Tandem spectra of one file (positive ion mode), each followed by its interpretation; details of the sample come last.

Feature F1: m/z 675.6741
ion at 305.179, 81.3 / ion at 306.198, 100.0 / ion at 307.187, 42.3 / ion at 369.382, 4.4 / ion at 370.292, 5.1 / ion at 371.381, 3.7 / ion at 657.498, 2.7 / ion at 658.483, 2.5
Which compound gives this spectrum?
Not annotated. Observed at 28.9 min.

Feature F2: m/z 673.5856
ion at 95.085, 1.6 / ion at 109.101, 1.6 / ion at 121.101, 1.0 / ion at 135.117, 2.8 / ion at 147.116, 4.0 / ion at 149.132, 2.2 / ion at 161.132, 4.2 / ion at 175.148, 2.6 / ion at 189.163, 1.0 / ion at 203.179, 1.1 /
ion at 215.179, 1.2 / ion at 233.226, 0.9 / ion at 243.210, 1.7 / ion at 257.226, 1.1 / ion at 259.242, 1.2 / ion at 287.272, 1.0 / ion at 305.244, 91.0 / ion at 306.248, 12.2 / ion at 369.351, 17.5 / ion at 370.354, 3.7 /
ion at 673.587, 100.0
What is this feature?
Ion C45H78NaO2+, likely [M+Na]+ of C45H78O2; structure open. Observed at 28.9 min.

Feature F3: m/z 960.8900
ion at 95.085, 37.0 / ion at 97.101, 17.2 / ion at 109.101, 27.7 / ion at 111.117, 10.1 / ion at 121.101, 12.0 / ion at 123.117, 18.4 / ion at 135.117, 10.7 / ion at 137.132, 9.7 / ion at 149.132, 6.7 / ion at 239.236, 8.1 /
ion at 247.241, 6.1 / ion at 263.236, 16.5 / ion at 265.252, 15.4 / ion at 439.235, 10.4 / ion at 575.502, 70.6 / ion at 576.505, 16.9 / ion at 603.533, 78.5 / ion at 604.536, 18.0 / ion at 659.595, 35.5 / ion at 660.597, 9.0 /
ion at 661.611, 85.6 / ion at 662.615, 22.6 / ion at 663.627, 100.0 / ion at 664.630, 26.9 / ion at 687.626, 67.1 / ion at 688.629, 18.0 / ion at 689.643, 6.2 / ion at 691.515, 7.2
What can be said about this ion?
triacylglycerol; TG 58:2; C61H114O6; [M+NH4]+. Only the total of carbons and double bonds is known. Observed at 29.9 min.

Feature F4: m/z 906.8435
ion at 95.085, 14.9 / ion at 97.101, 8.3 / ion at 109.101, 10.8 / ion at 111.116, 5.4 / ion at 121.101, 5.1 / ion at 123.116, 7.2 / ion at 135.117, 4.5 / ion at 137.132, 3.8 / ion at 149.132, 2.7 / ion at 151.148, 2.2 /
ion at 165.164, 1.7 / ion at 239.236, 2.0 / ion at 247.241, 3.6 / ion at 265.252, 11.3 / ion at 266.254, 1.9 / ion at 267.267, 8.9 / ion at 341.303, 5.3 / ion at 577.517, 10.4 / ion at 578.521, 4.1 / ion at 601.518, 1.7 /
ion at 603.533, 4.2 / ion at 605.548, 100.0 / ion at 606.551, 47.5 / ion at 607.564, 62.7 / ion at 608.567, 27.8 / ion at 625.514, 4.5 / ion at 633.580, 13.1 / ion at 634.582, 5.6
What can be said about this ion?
Peaks explained: 607.564 C39H75O4+, 605.548 C39H73O4+, 95.085 C7H11+. Lipid: TG 54:1 (C57H108O6, [M+NH4]+). Observed at 29.2 min.

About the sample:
Acquired on: LTQ Velos ETD
Study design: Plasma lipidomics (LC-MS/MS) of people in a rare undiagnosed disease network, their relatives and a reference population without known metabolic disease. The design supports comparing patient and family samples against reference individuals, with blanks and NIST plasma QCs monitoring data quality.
Run type: pooled QC
Method: LC-MS/MS lipidomics positive mode
Title: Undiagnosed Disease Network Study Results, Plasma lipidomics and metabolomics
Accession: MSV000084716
